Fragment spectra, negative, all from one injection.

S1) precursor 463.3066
# tall (> 50 %)
73.0294 [C3H5O2-], 463.3063 [precursor]
# short (≤ 15 %)
371.2593 [C24H35O3-], 389.2696 [C24H37O4-]
Call: Ion formula C27H43O6-; adduct and structure open. Class: Steroids and steroid derivatives. Elutes at 11.8 min. Energy setting: 30.

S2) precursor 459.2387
# tall (> 50 %)
459.2381 [precursor]
# short (≤ 15 %)
51.0259, 51.0286, 57.0345 [C3H5O-], 95.0500 [C6H7O-], 109.0654 [C7H9O-], 243.1747 [C17H23O-], 295.2065 [C21H27O-], 313.2176 [C21H29O2-], 353.2481 [C24H33O2-], 415.2486 [C25H35O5-], 441.2275 [C26H33O6-]
Call: Ion formula C26H35O7-; adduct and structure open. Elutes at 11.8 min. Energy setting: 30.

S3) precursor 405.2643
# tall (> 50 %)
405.2639 [precursor]
# short (≤ 15 %)
123.0814 [C8H11O-], 195.1390 [C12H19O2-], 217.1596 [C15H21O-], 219.1388 [C14H19O2-], 231.1753 [C16H23O-], 233.1911 [C16H25O-], 235.1700 [C15H23O2-], 251.2015 [C16H27O2-], 271.2063 [C19H27O-], 289.2171 [C19H29O2-], 341.2486 [C23H33O2-], 343.2640 [C23H35O2-], 361.2747 [C23H37O3-], 369.2434 [C24H33O3-], 379.2848
Call: Formula C24H38O5, ion [M-H]-. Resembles 7-Ketodeoxycholic acid (C(CC(C)C1CCC2C3C(=O)CC4CC(O)CCC4(C)C3CC(O)C12C)C(=O)O) but not peak for peak; possibly an isomer. Belongs to Lipids and lipid-like molecules > Steroids and steroid derivatives. Elutes at 11.8 min. Energy setting: 30.

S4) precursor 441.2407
# tall (> 50 %)
405.2636 [C24H37O5-], 441.2404 [precursor]
# medium (15–50 %)
67.9221
# short (≤ 15 %)
61.9882, 67.9182, 83.0497 [C5H7O-], 96.9598, 146.8323, 159.9353, 245.9597, 331.7622, 405.2187, 406.2659, 423.2733, 436.9718
Call: Ion formula C24H38ClO5-; adduct and structure open. Class: Steroids and steroid derivatives. Another ion of the same compound would help confirm this. Elutes at 11.8 min. Energy setting: 30.

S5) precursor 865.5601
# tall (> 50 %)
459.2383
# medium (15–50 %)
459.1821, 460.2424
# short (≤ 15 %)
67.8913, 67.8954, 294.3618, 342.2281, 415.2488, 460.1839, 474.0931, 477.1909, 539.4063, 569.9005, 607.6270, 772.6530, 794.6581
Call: No confident match or formula. Elutes at 11.8 min. Energy setting: 30.

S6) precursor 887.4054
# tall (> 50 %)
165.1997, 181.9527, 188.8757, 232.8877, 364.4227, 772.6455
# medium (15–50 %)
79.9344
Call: Not annotated. Elutes at 11.8 min. Energy setting: 30.

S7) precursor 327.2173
# tall (> 50 %)
155.1074 [C9H15O2-], 171.1024 [C9H15O3-], 327.2175 [precursor]
# medium (15–50 %)
137.0970 [C9H13O-], 283.2278 [C17H31O3-]
# short (≤ 15 %)
84.0215, 146.9381, 181.7866, 201.1123 [C10H17O4-], 231.9368, 309.2073 [C18H29O4-]
Call: Ion formula C18H31O5-; adduct and structure open. Elutes at 11.8 min. Energy setting: 30.

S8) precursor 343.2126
# tall (> 50 %)
343.2126 [precursor]
# medium (15–50 %)
265.1805 [C16H25O3-], 281.2120 [C17H29O3-]
# short (≤ 15 %)
59.0138 [C2H3O2-], 224.2640, 263.2014 [C17H27O2-], 283.1914 [C16H27O4-], 325.2025 [C18H29O5-]
Call: Ion formula C18H31O6-; adduct and structure open. Elutes at 11.8 min. Energy setting: 30.

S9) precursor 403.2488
# tall (> 50 %)
403.2482 [precursor]
# medium (15–50 %)
289.2170 [C19H29O2-]
# short (≤ 15 %)
271.2066 [C19H27O-], 287.2013 [C19H27O2-], 290.2210, 315.1966 [C20H27O3-], 333.2071 [C20H29O4-]
Call: Ion formula C24H35O5-; adduct and structure open. Class: Steroids and steroid derivatives. Elutes at 11.8 min. Energy setting: 30.

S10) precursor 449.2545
# tall (> 50 %)
403.2483 [C24H35O5-]
# short (≤ 15 %)
404.2516, 421.2578
Call: Ion formula C25H37O7-; adduct and structure open. Class: Steroids and steroid derivatives. Elutes at 11.8 min. Energy setting: 30.

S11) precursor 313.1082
# tall (> 50 %)
135.0450 [C8H7O2-], 149.0606 [C9H9O2-], 165.0555 [C9H9O3-]
# short (≤ 15 %)
68.0324, 129.0344 [C9H5O-], 136.0480, 145.0293, 147.0449 [C9H7O2-], 148.0529, 150.0638, 163.0396 [C9H7O3-], 283.0970 [C17H15O4-], 295.0968 [C18H15O4-]
Call: Level 3: related to the [M-H]- ion of 3-[(2S,3R)-2-(3,4-Dihydroxyphenyl)-2,3-dihydro-7-hydroxy-3-(hydroxymethyl)-5-benzofuranyl]-2-propenal, O=CC=Cc1cc(O)c2c(c1)C(CO)C(c1ccc(O)c(O)c1)O2, with +H2 -O (-13.9793 Da). (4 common, 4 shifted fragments) Formula C18H18O5, [M-H]-. Probably a carbonyl reduced to CH2; the site is not known. The formula is firmer than the structure. Elutes at 11.9 min. Energy setting: 30.

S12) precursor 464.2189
# tall (> 50 %)
120.0815 [C8H10N-], 289.1556 [C16H21N2O3-]
# medium (15–50 %)
116.0505 [C8H6N-], 124.0766 [C7H10NO-], 164.0718 [C9H10NO2-], 257.1660 [C16H21N2O-], 418.2135 [C25H28N3O3-]
# short (≤ 15 %)
55.9734, 58.0447, 61.9883, 69.9703, 73.0293 [C3H5O2-], 87.9557, 96.9599, 103.8616, 134.0978 [C9H12N-], 152.0719 [C8H10NO2-], 227.2374, 249.1371, 263.0600, 434.3012
Call: Ion formula C26H30N3O5-; adduct and structure open. Elutes at 11.9 min. Energy setting: 30.

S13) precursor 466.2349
# tall (> 50 %)
291.1713 [C16H23N2O3-]
# medium (15–50 %)
124.0766 [C7H10NO-], 134.0973 [C9H12N-], 259.1813 [C16H23N2O-], 420.2294 [C25H30N3O3-]
# short (≤ 15 %)
59.0138 [C2H3O2-], 67.9854, 96.9599, 116.0504 [C8H6N-], 120.0820, 122.0978, 165.1033 [C9H13N2O-], 219.1506 [C13H19N2O-], 247.1815, 257.1669, 260.1841, 291.2045, 292.1751, 303.1710, 421.2353, 466.2320 [precursor]
Call: Ion formula C26H32N3O5-; adduct and structure open. Class: Indoles and derivatives. Elutes at 11.9 min. Energy setting: 30.

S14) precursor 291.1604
# tall (> 50 %)
291.1599 [precursor]
# medium (15–50 %)
247.1698 [C16H23O2-]
# short (≤ 15 %)
58.9846, 59.0139 [C2H3O2-], 73.0291, 102.8587, 122.0373 [C7H6O2-•], 122.0971, 123.0451 [C7H7O2-], 124.0767, 125.0968 [C8H13O-], 135.0451 [C8H7O2-], 136.0527, 137.0965 [C9H13O-], 147.0443, 149.0596, 155.1075, 165.1024, 219.1493, 231.1379, 248.1730, 273.1498 [C17H21O3-]
Call: Likely formula C17H24O4 ([M-H]-, ion C17H23O4-). Elutes at 11.9 min. Energy setting: 30.
Candidates for C17H24O4 [M-H]-, with the chance of each: Cc1cc(O)cc2c1OC(C)(CCCC(C)C(=O)O)CC2 (0.49); CCC(CC1(C)CCc2cc(O)c(C)c(C)c2O1)C(=O)O (0.04); none of these (0.47)

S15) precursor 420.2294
# tall (> 50 %)
291.1712 [C16H23N2O3-]
# medium (15–50 %)
124.0766 [C7H10NO-], 134.0974 [C9H12N-], 259.1812 [C16H23N2O-]
# short (≤ 15 %)
59.0139 [C2H3O2-], 116.0504 [C8H6N-], 120.0817, 122.0976, 165.1032 [C9H13N2O-], 219.1500 [C13H19N2O-], 247.1812 [C15H23N2O-], 260.1846, 292.1745, 420.2292 [precursor]
Call: Precursor ion composition C25H30N3O3-; no structure assigned. Co-elutes with S13, which gives this ion as a fragment: possibly formed in the source. Elutes at 11.9 min. Energy setting: 30.

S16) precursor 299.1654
# tall (> 50 %)
299.1646 [precursor]
# short (≤ 15 %)
56.9037, 77.9170, 103.1194, 105.0776, 119.0499 [C8H7O-], 121.0657 [C8H9O-], 123.9928, 149.0604 [C9H9O2-], 177.0916 [C11H13O2-], 231.9290, 281.1519, 297.1482
Call: Ion formula C19H23O3-; adduct and structure open. Elutes at 12.0 min. Energy setting: 30.

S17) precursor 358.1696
# tall (> 50 %)
358.1691 [precursor]
# medium (15–50 %)
79.9573
# short (≤ 15 %)
80.9649 [HO3S-], 106.9807 [C2H3O3S-], 138.0230 [C3H8NO3S-], 178.0630, 193.0865 [C11H13O3-], 193.1589 [C13H21O-], 313.1404
Call: Tentative composition C17H28NO5S-. Elutes at 12.0 min. Energy setting: 30.

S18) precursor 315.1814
# tall (> 50 %)
315.1812 [precursor]
# medium (15–50 %)
99.0813 [C6H11O-], 153.0919 [C9H13O2-]
# short (≤ 15 %)
59.0138 [C2H3O2-], 67.9215, 67.9256, 71.0503 [C4H7O-], 83.0500, 97.0655 [C6H9O-], 115.0398 [C5H7O3-], 128.1348, 135.0814 [C9H11O-], 148.1767, 151.0762 [C9H11O2-], 169.0866, 171.1025 [C9H15O3-], 197.0814, 215.0926 [C10H15O5-], 253.1802 [C15H25O3-], 297.1702 [C16H25O5-]
Call: Likely formula C16H28O6 ([M-H]-, ion C16H27O6-). Elutes at 12.0 min. Energy setting: 30.

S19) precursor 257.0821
# tall (> 50 %)
257.0818 [precursor]
# short (≤ 15 %)
79.0187, 91.0553 [C7H7-], 111.0446 [C6H7O2-], 119.0499 [C8H7O-], 135.0450 [C8H7O2-], 145.0294 [C9H5O2-], 157.0656, 179.0350 [C9H7O4-], 213.0920 [C14H13O2-]
Call: Level 3: related to the [M-H]- ion of Phlorobenzophenone, O=C(c1ccccc1)c1c(O)cc(O)cc1O, with +C2H4 (+28.0313 Da). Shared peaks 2, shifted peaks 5. That gives C15H14O4 ([M-H]-). The link is tentative. Elutes at 12.0 min. Energy setting: 30.

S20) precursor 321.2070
# tall (> 50 %)
321.2068 [precursor]
# short (≤ 15 %)
113.0969 [C7H13O-], 157.0868 [C8H13O3-], 163.1130 [C11H15O-], 169.8179, 187.1117 [C13H15O-], 205.1236 [C13H17O2-], 243.1745 [C17H23O-], 277.2176 [C18H29O2-], 303.1962 [C19H27O3-]
Call: Ion formula C19H29O4-; adduct and structure open. Elutes at 12.0 min. Energy setting: 30.

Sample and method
Instrument: Thermo Scientific Q Exactive Plus
Repository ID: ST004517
